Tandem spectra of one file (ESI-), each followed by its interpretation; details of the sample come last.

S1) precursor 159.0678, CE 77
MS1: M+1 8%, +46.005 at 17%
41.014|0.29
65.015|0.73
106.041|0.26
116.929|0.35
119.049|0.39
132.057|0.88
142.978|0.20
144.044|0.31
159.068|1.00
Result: The ion is C8H7N4-. Retention 0.7 min.
Peaks:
  159.068 = C8H7N4- precursor
  144.044 = C7H4N4-•
  132.057 = C7H6N3- (loss of HCN)
  119.049 = C6H5N3-•
  106.041 = C5H4N3- (loss of C3H3N)
  65.015 = C3HN2- (loss of C5H6N2)

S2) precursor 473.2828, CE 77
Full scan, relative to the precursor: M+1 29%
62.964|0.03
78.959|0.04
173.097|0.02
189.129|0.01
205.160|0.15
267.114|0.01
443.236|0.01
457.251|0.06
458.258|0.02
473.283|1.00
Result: Likely formula C28H43O4P ([M-H]-, ion C28H42O4P-). Retention 0.7 min.
Ranked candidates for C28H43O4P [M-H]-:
  bis(2,4-ditert-butylphenyl) hydrogen phosphate, CC(C)(C)c1ccc(OP(=O)(O)Oc2ccc(C(C)(C)C)cc2C(C)(C)C)c(C(C)(C)C)c1: 0.46
  bis(3,5-ditert-butyl-4-hydroxyphenyl)phosphinic acid, CC(C)(C)c1cc(P(=O)(O)c2cc(C(C)(C)C)c(O)c(C(C)(C)C)c2)cc(C(C)(C)C)c1O: 0.09
  CC(C)(C)CC(C)(C)c1ccc(OP(=O)(O)Oc2ccc(C(C)(C)CC(C)(C)C)cc2)cc1: 0.06
  bis(3,5-ditert-butylphenyl) hydrogen phosphate, CC(C)(C)c1cc(OP(=O)(O)Oc2cc(C(C)(C)C)cc(C(C)(C)C)c2)cc(C(C)(C)C)c1: 0.03
  not listed: 0.36
Peaks:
  473.283 = C28H42O4P- precursor
  457.251 = C27H38O4P- (loss of CH4)
  205.160 = C14H21O-
  189.129 = C13H17O-
  173.097 = C12H13O-
  78.959 = O3P-

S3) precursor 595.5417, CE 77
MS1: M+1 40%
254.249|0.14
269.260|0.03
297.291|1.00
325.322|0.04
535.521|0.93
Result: The ion is C36H71N2O4-. Retention 0.7 min.
Peaks:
  535.521 = C34H67N2O2- (loss of C2H4O2)
  297.291 = C18H37N2O-
  254.249 = C16H32NO-

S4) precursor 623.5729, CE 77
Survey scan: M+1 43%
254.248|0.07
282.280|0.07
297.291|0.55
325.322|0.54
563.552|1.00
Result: The ion is C38H75N2O4-. Retention 0.7 min.
Peaks:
  563.552 = C36H71N2O2- (loss of C2H4O2)
  325.322 = C20H41N2O-
  297.291 = C18H37N2O-
  282.280 = C18H36NO-

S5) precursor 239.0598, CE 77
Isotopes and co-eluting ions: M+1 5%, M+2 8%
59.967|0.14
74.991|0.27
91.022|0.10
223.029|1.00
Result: Formula C8H16O6S ([M-H]-), rings plus double bonds: 1. No structure assigned. Retention 0.7 min.
Peaks:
  223.029 = C7H11O6S- (loss of CH4)
  91.022 = C3H7OS-
  74.991 = C2H3OS-

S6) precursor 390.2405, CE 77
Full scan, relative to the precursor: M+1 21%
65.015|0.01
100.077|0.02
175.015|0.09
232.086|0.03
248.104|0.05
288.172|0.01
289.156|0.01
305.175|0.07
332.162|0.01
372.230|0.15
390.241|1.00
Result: Likely formula C21H33N3O4 ([M-H]-, ion C21H32N3O4-). Retention 0.7 min.
Ranked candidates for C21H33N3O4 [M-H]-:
  CC(C)(C)C(=O)Nc1cc(NC(=O)C(C)(C)C)c(O)c(NC(=O)C(C)(C)C)c1 (in silico): 0.14
  CC(C)(C)NC(=O)c1cc(NC(=O)C(C)(C)C)c(O)c(NC(=O)C(C)(C)C)c1: 0.06
  CC(C)(C)NC(=O)c1cc(NC(=O)C(C)(C)C)cc(NC(=O)C(C)(C)C)c1O: 0.03
  not listed: 0.77
Peaks:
  390.241 = C21H32N3O4- precursor
  372.230 = C21H30N3O3- (loss of H2O)
  305.175 = C16H23N3O3-•
  289.156 = C16H21N2O3-
  248.104 = C12H14N3O3-
  232.086 = C12H12N2O3-•
  100.077 = C5H10NO-
  65.015 = C3HN2-

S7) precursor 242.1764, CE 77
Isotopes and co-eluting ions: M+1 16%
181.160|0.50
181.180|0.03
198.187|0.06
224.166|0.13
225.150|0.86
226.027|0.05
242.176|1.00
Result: Likely formula C13H25NO3 ([M-H]-, ion C13H24NO3-). Retention 0.7 min.
Ranked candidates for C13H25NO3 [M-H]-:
  13-amino-13-oxotridecanoic acid, NC(=O)CCCCCCCCCCCC(=O)O (in silico): 0.17
  not listed: 0.83
Peaks:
  242.176 = C13H24NO3- precursor
  225.150 = C13H21O3- (loss of NH3)
  224.166 = C13H22NO2- (loss of H2O)
  198.187 = C12H24NO- (loss of CO2)
  181.160 = C12H21O- (loss of CH3NO2)

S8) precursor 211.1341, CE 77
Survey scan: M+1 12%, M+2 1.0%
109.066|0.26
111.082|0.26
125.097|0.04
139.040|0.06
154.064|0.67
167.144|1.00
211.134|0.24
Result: Likely formula C12H20O3 ([M-H]-, ion C12H19O3-). Retention 0.7 min.
Ranked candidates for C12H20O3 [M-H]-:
  2-tert-butyl-5,5-dimethyl-4-oxohex-2-enoic acid, CC(C)(C)C(=O)C=C(C(=O)O)C(C)(C)C: 0.06
  3,3-bis(2-methylpropyl)oxolane-2,5-dione, CC(C)CC1(CC(C)C)CC(=O)OC1=O: 0.06
  3,5-ditert-butyl-5-hydroxyfuran-2-one, CC(C)(C)C1=CC(O)(C(C)(C)C)OC1=O: 0.06
  3,4-ditert-butyloxolane-2,5-dione, CC(C)(C)C1C(=O)OC(=O)C1C(C)(C)C: 0.03
  not listed: 0.79
Peaks:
  211.134 = C12H19O3- precursor
  167.144 = C11H19O- (loss of CO2)
  154.064 = C8H10O3-•
  139.040 = C7H7O3- (loss of C5H12)
  125.097 = C8H13O- (loss of C4H6O2)
  111.082 = C7H11O-
  109.066 = C7H9O-

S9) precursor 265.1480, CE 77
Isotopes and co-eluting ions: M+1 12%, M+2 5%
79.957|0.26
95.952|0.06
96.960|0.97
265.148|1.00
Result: Dodecyl sulfate, CCCCCCCCCCCCOS(=O)(=O)O or a close isomer (C12H26O4S, [M-H]-). Retention 0.7 min.
Ranked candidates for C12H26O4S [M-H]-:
  Dodecyl sulfate, CCCCCCCCCCCCOS(=O)(=O)O: 0.91
  not listed: 0.09
Peaks:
  265.148 = C12H25O4S- precursor
  96.960 = HO4S-

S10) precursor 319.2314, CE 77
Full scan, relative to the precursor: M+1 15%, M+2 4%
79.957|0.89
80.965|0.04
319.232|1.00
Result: Likely formula C17H36O3S ([M-H]-, ion C17H35O3S-). Retention 0.7 min.
Ranked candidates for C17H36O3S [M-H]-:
  heptadecane-1-sulfonic acid, CCCCCCCCCCCCCCCCCS(=O)(=O)O: 0.10
  not listed: 0.90
Peaks:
  319.232 = C17H35O3S- precursor
  80.965 = HO3S-

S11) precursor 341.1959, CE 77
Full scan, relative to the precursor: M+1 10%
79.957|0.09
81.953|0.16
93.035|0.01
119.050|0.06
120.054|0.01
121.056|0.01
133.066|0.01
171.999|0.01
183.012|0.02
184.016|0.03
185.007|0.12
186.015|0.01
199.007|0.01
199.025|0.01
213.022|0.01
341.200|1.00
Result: No annotation. Retention 0.7 min.

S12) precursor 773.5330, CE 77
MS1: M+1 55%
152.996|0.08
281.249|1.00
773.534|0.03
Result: Fragments are those of a phosphatidylglycerol (or its isomer BMP). Mass fits PG 18:1_18:1, C42H79O10P, as [M-H]-. Retention 0.8 min.
Peaks:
  773.534 = C42H78O10P- precursor
  281.249 = C18H33O2-
  152.996 = C3H6O5P-

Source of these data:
Sample origin: Escherichia coli
MS platform: Thermo Orbitrap Exploris 240
Strain: clinical isolate
Material: bacterial cell pellet
Treatment: untreated growth control
Time: 0 h
Dataset: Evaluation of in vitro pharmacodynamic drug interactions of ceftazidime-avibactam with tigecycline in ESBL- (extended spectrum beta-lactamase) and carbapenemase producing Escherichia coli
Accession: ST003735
